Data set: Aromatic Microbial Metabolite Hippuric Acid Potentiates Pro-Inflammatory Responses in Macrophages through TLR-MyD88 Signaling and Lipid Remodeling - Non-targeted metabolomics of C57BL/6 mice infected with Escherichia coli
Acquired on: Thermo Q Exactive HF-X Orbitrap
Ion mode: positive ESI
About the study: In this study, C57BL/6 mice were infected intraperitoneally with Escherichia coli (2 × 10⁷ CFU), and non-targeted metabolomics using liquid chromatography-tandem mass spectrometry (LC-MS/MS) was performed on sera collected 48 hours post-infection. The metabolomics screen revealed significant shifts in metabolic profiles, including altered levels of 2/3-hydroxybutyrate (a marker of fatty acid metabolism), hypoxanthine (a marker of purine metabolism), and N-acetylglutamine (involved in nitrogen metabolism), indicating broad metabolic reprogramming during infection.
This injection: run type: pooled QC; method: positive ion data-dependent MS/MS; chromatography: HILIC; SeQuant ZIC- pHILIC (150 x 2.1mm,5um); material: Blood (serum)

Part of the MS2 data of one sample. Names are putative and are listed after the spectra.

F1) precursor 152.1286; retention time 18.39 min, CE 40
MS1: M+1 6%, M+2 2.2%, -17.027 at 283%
strong (>30%): 73.0650 [C4H9O+ loss of C2H9NO2] 89.0600 [C4H9O2+ loss of C2H9NO]
medium (5-30%): 59.0494 [C3H7O+ loss of C3H11NO2] 117.0909 [C6H13O2+ loss of H2O + NH3] 135.1019 [C6H15O3+ loss of NH3]
weak (<5%): 59.0461
F2) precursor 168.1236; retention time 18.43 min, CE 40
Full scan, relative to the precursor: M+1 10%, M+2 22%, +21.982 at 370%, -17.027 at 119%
strong (>30%): 89.0599 [C4H9O2+ loss of C2H9NO2] 98.0602 123.0113 151.0970 [C6H15O4+ loss of NH3]
medium (5-30%): 58.0656 71.0859 [C5H11+ loss of CH7NO4]
F3) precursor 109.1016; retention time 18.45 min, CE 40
strong (>30%): 67.0546 [C5H7+ loss of C3H6] 81.0701 [C6H9+ loss of C2H4] 109.1015 [C8H13+ precursor]
medium (5-30%): 55.0546 [C4H7+ loss of C4H6] 63.9011 79.0543 [C6H7+ loss of C2H6]
F4) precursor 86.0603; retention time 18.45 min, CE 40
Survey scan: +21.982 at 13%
strong (>30%): 86.0603 [C4H8NO+ precursor]
medium (5-30%): 58.0656 [C3H8N+ loss of CO]
weak (<5%): 50.0483 68.0498 [C4H6N+ loss of H2O] 69.0336 [C4H5O+ loss of NH3] 69.0576
F5) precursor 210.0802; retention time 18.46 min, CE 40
strong (>30%): 210.0800 [C7H16NO4S+ precursor]
medium (5-30%): 88.0760 [C4H10NO+] 106.0864 [C4H12NO2+] 123.0111 [C3H7O3S+ loss of C4H9NO] 139.1232
weak (<5%): 70.0654 [C4H8N+] 111.8976 197.0154
F6) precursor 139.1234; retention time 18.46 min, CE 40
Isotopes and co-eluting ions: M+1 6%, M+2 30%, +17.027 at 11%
strong (>30%): 139.1233 [C8H15N2+ precursor]
medium (5-30%): 98.0966 [C6H12N+ loss of C2H3N] 111.0922 [C6H11N2+ loss of C2H4]
weak (<5%): 70.0653 [C4H8N+ loss of C4H7N] 103.9229
F7) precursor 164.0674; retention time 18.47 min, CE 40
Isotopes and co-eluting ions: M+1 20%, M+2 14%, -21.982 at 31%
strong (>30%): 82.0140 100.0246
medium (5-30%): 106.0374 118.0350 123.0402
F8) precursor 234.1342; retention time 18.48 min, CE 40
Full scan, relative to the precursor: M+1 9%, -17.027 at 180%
strong (>30%): 173.0814 [C8H13O4+ loss of C2H7NO] 217.1076 [C10H17O5+ loss of NH3]
medium (5-30%): 83.0494 [C5H7O+] 101.0599 [C5H9O2+] 111.0444 [C6H7O2+] 112.0732 129.0548 [C6H9O3+] 144.9935 155.0707 [C8H11O3+ loss of C2H9NO2] 217.0843
weak (<5%): 55.0548 [C4H7+] 55.0620 89.0597 [C4H9O2+] 115.1404 117.1455 229.0859
F9) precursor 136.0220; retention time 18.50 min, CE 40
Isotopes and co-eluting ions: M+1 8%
strong (>30%): 136.0219 [C7H6NS+ precursor]
medium (5-30%): 109.0107 [C6H5S+ loss of HCN]
weak (<5%): 95.0488 97.0901 133.1637
F10) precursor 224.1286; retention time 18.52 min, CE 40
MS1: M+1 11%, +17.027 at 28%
strong (>30%): 93.0702 [C7H9+] 165.0552 [C9H9O3+ loss of C3H9N] 224.1286 [C12H18NO3+ precursor]
medium (5-30%): 58.0655 [C3H8N+] 79.0544 [C6H7+] 91.0544 [C7H7+] 119.0496 [C8H7O+] 121.0651 [C8H9O+]
weak (<5%): 56.0302 56.0329 60.0810 [C3H10N+] 77.0386 95.0493 [C6H7O+] 103.0544 105.0447 149.0241 150.0274
F11) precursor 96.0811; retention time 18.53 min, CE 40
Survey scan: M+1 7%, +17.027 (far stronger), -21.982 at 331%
strong (>30%): 96.0811 [C6H10N+ precursor]
medium (5-30%): 68.0498 [C4H6N+ loss of C2H4] 79.0541 [C6H7+ loss of NH3] 81.0577
F12) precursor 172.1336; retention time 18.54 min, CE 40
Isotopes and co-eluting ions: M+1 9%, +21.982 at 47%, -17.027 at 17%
strong (>30%): 67.0545 [C5H7+] 109.1015 [C8H13+ loss of CH5NO2] 126.1115
medium (5-30%): 55.0547 [C4H7+] 81.0701 [C6H9+ loss of C3H9NO2] 83.0860 [C6H11+ loss of C3H7NO2] 95.0860 [C7H11+ loss of C2H7NO2] 111.0444 119.0863 [C9H11+ loss of 2 H2O + NH3] 125.1076 126.0919 137.0968 [C9H13O+ loss of H2O + NH3] 155.1073 [C9H15O2+ loss of NH3]
weak (<5%): 57.0704 59.0494 [C3H7O+] 69.0702 [C5H9+] 71.0496 [C4H7O+] 83.0491 91.0546 93.0700 101.0597 103.0150 111.0810 [C7H11O+ loss of C2H7NO] 143.0909 154.0869 155.0707 155.0921 162.0754
F13) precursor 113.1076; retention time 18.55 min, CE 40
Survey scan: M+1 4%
strong (>30%): 70.0654 [C4H8N+ loss of C2H5N] 96.0811 [C6H10N+ loss of NH3] 113.1075 [C6H13N2+ precursor]
medium (5-30%): 58.0655 [C3H8N+ loss of C3H5N] 81.0574
F14) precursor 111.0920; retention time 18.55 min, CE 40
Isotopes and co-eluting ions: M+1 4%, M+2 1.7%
strong (>30%): 111.0920 [C6H11N2+ precursor]
medium (5-30%): 70.0654 [C4H8N+ loss of C2H3N]
weak (<5%): 69.0701 72.0130 84.1126 96.0683
F15) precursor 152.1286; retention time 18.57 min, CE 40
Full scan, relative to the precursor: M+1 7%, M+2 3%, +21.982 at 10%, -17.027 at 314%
strong (>30%): 73.0651 [C4H9O+ loss of C2H9NO2] 89.0600 [C4H9O2+ loss of C2H9NO] 135.1020 [C6H15O3+ loss of NH3]
medium (5-30%): 59.0496 [C3H7O+ loss of C3H11NO2] 63.9851 117.0915 [C6H13O2+ loss of H2O + NH3]
weak (<5%): 107.0859
F16) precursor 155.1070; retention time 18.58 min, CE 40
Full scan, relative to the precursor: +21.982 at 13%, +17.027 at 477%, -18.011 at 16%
strong (>30%): 55.0547 [C4H7+] 67.0545 [C5H7+ loss of C4H8O2] 83.0495 [C5H7O+ loss of C4H8O] 109.1016 [C8H13+ loss of CH2O2]
medium (5-30%): 55.0183 [C3H3O+] 69.0705 [C5H9+ loss of C4H6O2] 81.0700 [C6H9+ loss of C3H6O2] 83.0858 [C6H11+ loss of C3H4O2] 93.0700 [C7H9+ loss of C2H6O2] 95.0855 [C7H11+ loss of C2H4O2] 98.9843 99.0443 [C5H7O2+ loss of C4H8] 110.0712 111.0442 [C6H7O2+ loss of C3H8] 113.0596 [C6H9O2+ loss of C3H6] 127.0755 [C7H11O2+ loss of C2H4] 137.0967 [C9H13O+ loss of H2O] 155.1070 [C9H15O2+ precursor]
F17) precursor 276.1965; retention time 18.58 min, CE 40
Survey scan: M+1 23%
strong (>30%): 234.1858 [C15H24NO+ loss of C2H2O] 276.1969 [C17H26NO2+ precursor]
medium (5-30%): 57.0705 [C4H9+] 161.0969 [C11H13O+] 177.1280 [C12H17O+ loss of C5H9NO] 178.1231 [C11H16NO+ loss of C6H10O] 217.1593 [C15H21O+ loss of C2H5NO] 220.1342 [C13H18NO2+ loss of C4H8] 233.1909 [C16H25O+ loss of HNCO] 234.2109 252.8981 258.8893 258.9215 270.9081
weak (<5%): 71.1053 84.9952 236.9520 252.0470
F18) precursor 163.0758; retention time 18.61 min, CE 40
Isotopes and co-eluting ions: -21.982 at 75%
strong (>30%): 105.0338 [C7H5O+ loss of C3H6O] 163.0754 [C10H11O2+ precursor]
medium (5-30%): 57.0703 82.0138 89.0597 100.0240 107.0859 [C8H11+ loss of C2O2] 121.9580 135.0446 [C8H7O2+ loss of C2H4] 145.0645 [C10H9O+ loss of H2O]
weak (<5%): 79.0545 [C6H7+ loss of C4H4O2] 80.9314 117.0703 [C9H9+ loss of CH2O2] 133.0284 [C8H5O2+ loss of C2H6] 135.0817 [C9H11O+ loss of CO]
F19) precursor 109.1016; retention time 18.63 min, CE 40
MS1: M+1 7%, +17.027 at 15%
strong (>30%): 67.0546 [C5H7+ loss of C3H6] 109.1016 [C8H13+ precursor]
medium (5-30%): 79.0539 [C6H7+ loss of C2H6] 81.0700 [C6H9+ loss of C2H4]
F20) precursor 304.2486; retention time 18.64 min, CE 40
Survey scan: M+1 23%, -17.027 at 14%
strong (>30%): 69.0701 [C5H9+] 111.1171 [C8H15+] 226.1809 [C13H24NO2+ loss of C3H10O2]
medium (5-30%): 99.9342 127.8251 199.1696 [C12H23O2+] 257.9469 280.9616
F21) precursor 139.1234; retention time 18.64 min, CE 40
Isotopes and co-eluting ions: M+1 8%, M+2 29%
strong (>30%): 139.1235 [C8H15N2+ precursor]
medium (5-30%): 98.0964 [C6H12N+ loss of C2H3N] 111.0922 [C6H11N2+ loss of C2H4]
weak (<5%): 70.0652 [C4H8N+ loss of C4H7N] 97.0764 [C5H9N2+ loss of C3H6]
F22) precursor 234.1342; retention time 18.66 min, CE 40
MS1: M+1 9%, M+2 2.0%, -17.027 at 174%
strong (>30%): 111.0445 [C6H7O2+] 155.0706 [C8H11O3+ loss of C2H9NO2] 173.0814 [C8H13O4+ loss of C2H7NO] 217.1077 [C10H17O5+ loss of NH3]
medium (5-30%): 83.0496 [C5H7O+] 101.0602 [C5H9O2+] 129.0552 [C6H9O3+] 144.9936 217.1313
weak (<5%): 55.0549 [C4H7+] 57.0704 86.9118 89.0599 [C4H9O2+] 97.0151 113.0603 [C6H9O2+] 155.0574 199.0976 [C10H15O4+ loss of H2O + NH3] 229.0688 229.0917

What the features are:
F1 (152.1286): C6H18NO3+; most likely C6H14O3 as [M+NH4]+. No structure assigned. Likely class: Organooxygen compounds. Confidence 0.97.
Candidates for C6H14O3 [M+NH4]+, with the chance of each: 0.60 2-(2-Ethoxyethoxy)ethanol, CCOCCOCCO; 0.40 other
F2 (168.1236): The ion is C6H18NO4+. Likely class: Organooxygen compounds. Confidence 1.00.
F3 (109.1016): The ion is C8H13+. Confidence 1.00.
F4 (86.0603): C4H8NO+; most likely C4H7NO as [M+H]+. No structure assigned.
Candidates for C4H7NO [M+H]+, with the chance of each: 0.16 Methacrylamide, C=C(C)C(N)=O; 0.10 3-aminobut-3-en-2-one, C=C(N)C(C)=O; 0.06 2H-oxet-3-ylmethanamine, NCC1=COC1; 0.04 2-aminobut-3-enal, C=CC(N)C=O; 0.04 2-(aminomethyl)prop-2-enal, C=C(C=O)CN; 0.60 other
F5 (210.0802): The ion is C7H16NO4S+.
Candidates, with the chance of each: 0.19 3-[bis(2-hydroxyethyl)amino]propane-1-sulfonic acid, O=S(=O)(O)CCCN(CCO)CCO as [M+H-H2O]+; 0.05 3[N-Morpholino]propane sulfonic acid, O=S(=O)(O)CCCN1CCOCC1 as [M+H]+; 0.76 other
F6 (139.1234): The ion is C8H15N2+.
F7 (164.0674): Unassigned.
F8 (234.1342): The ion is C10H20NO5+.
F9 (136.0220): The ion is C7H6NS+.
F10 (224.1286): The ion is C12H18NO3+. Confidence 1.00.
Candidates for C12H18NO3 [M]+, with the chance of each: 0.10 tyrosine betaine, C[N+](C)(C)C(Cc1ccc(O)cc1)C(=O)O; 0.05 C[N+](C)(C)CC(OC(=O)O)c1ccccc1 (in silico); 0.85 other
F11 (96.0811): C6H10N+; most likely C6H9N as [M+H]+. No structure assigned. Confidence 0.94.
Candidates for C6H9N [M+H]+, with the chance of each: 0.29 2,5-Dimethyl-1H-pyrrole, Cc1ccc(C)[nH]1; 0.06 2,4-dimethyl-1H-pyrrole, Cc1c[nH]c(C)c1; 0.05 2,3-dimethyl-1H-pyrrole, Cc1cc[nH]c1C; 0.03 3,4-dimethyl-1H-pyrrole, Cc1c[nH]cc1C; 0.57 other
F12 (172.1336): The ion is C9H18NO2+.
F13 (113.1076): C6H13N2+; most likely C6H12N2 as [M+H]+. No structure assigned.
F14 (111.0920): The ion is C6H11N2+. Confidence 0.98.
F15 (152.1286): C6H18NO3+; most likely C6H14O3 as [M+NH4]+. No structure assigned. Confidence 0.97.
Candidates for C6H14O3 [M+NH4]+, with the chance of each: 0.60 2-(2-Ethoxyethoxy)ethanol, CCOCCOCCO; 0.40 other
F16 (155.1070): The ion is C9H15O2+.
F17 (276.1965): The ion is C17H26NO2+. Confidence 0.93.
Candidates for C17H25NO2 [M+H]+, with the chance of each: 0.10 CC(C)(C)c1cc(C2CC(=O)N2)cc(C(C)(C)C)c1O (in silico); 0.03 3-(3,5-ditert-butyl-2-hydroxyphenyl)prop-2-enamide, CC(C)(C)c1cc(C=CC(N)=O)c(O)c(C(C)(C)C)c1; 0.87 other
F18 (163.0758): The ion is C10H11O2+.
F19 (109.1016): The ion is C8H13+.
F20 (304.2486): The ion is C16H34NO4+.
F21 (139.1234): The ion is C8H15N2+.
F22 (234.1342): The ion is C10H20NO5+. Confidence 1.00.
